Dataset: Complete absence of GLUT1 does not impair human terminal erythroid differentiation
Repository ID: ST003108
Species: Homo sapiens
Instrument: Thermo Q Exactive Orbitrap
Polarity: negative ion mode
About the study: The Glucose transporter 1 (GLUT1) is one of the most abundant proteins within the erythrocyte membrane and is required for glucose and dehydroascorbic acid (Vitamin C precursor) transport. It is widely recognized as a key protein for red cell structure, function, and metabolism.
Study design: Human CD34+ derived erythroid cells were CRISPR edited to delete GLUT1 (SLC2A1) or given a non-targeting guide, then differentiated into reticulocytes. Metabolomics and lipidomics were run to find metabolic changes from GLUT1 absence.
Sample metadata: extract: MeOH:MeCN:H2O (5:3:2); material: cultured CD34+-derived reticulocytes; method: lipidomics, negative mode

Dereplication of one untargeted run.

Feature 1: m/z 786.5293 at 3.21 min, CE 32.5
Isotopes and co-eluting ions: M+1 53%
699.4995   8
437.2675   8 = C21H42O7P-
419.2556   23 = C21H40O6P-
415.2247   3
379.8187   3
283.2641   100 = C18H35O2-
281.2470   6 = C18H33O2-
279.2325   30 = C18H31O2-
152.9947   54 = C3H6O5P-
100.9670   3
96.9682   4
92.0992   6
85.9989   2
81.0325   2
78.9576   28
56.9666   2
Assignment: Level 3: PS 18:0_18:2 | C42H78NO10P | [M-H]-. Double-bond positions are not determined.

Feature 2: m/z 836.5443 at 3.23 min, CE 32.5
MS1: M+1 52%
749.5113   13 = C43H74O8P-
731.4641   4 = C42H68O8P-
605.4702   5
463.2823   10 = C23H44O7P-
445.2721   22 = C23H42O6P-
437.2669   9 = C21H42O7P-
419.2557   21 = C21H40O6P-
329.2504   16
309.2802   84
303.2340   15
284.2679   4
283.2641   93 = C18H35O2-
281.2492   7
152.9948   100 = C3H6O5P-
96.9680   8
92.1035   8
92.0975   7
78.9576   57
Assignment: Head-group and chain ions give phosphatidylserine: PS 20:1_20:4, C46H80NO10P, [M-H]-. Chain lengths come from the fragments; sn-positions and double-bond positions are open.

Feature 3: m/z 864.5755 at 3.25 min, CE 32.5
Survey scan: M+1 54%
628.3566   4
513.5480   3
504.3126   4
440.7207   3
440.6613   4
337.0569   3
336.3015   3
303.2329   100 = C20H31O2-
279.2328   84 = C18H31O2-
259.2443   8
253.2188   3
224.0690   7 = C7H15NO5P-
205.1958   3
168.0419   7 = C4H11NO4P-
126.0143   3
92.1019   6
78.9576   7
Assignment: Ion C48H83NO10P-, likely [M+CH3COO]- of C46H80NO8P; structure open. Class: Glycerophospholipids.

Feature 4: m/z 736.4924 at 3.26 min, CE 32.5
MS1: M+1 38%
303.2333   100
253.2176   69 = C16H29O2-
106.8982   12
92.1021   31
78.9573   12
Assignment: Ion C41H71NO8P-, likely [M-H]- of C41H72NO8P; structure open. Class: Glycerophospholipids.

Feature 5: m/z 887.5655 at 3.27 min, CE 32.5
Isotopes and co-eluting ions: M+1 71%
887.5668   62 = precursor
865.2764   8
581.3096   12 = C27H50O11P-
425.2577   7
419.2545   14 = C21H40O6P-
383.9434   7
305.2491   67
288.7141   6
283.2640   100 = C18H35O2-
252.1414   5
241.0109   56 = C6H10O8P-
225.1502   8
223.0003   12 = C6H8O7P-
152.9950   26 = C3H6O5P-
96.9680   10
92.1035   12
92.0978   14
78.9575   42
Assignment: [M-H]- of PI 18:0_20:3, C47H85O13P (rule-based lipid annotation).

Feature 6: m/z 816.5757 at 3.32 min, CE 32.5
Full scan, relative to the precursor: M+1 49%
742.5394   4
480.3078   3
303.2319   2
279.2328   100 = C18H31O2-
255.2327   46 = C16H31O2-
224.0692   2
168.0422   4
78.9573   3
59.0123   9
Assignment: [M+CH3COO]- of PC 16:0_18:2, C42H80NO8P (rule-based lipid annotation).

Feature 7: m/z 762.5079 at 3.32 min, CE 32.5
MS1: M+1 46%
688.5486   24
587.3439   4
452.2767   10 = C21H43NO7P-
327.2331   60 = C22H31O2-
303.2329   81 = C20H31O2-
301.2183   11
283.2430   29 = C21H31-
281.2485   16 = C18H33O2-
279.2331   56 = C18H31O2-
257.2273   5 = C19H29-
255.2327   100 = C16H31O2-
229.1963   5 = C17H25-
196.0374   13 = C5H11NO5P-
168.0423   26 = C4H11NO4P-
140.0106   25 = C2H7NO4P-
92.1007   18
78.9575   44
59.0122   11
Assignment: Fragments are those of a phosphatidylethanolamine. Mass fits PE 38:6, C43H74NO8P, as [M-H]-.

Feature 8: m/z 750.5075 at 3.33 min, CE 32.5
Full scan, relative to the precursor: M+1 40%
710.4308   18
355.7789   19
303.2327   100 = C20H31O2-
267.2330   78 = C17H31O2-
128.8993   17
92.1001   40
78.9578   20
58.9140   16
Assignment: Ion C42H73NO8P-, likely [M-H]- of C42H74NO8P; structure open. Class: Glycerophospholipids.
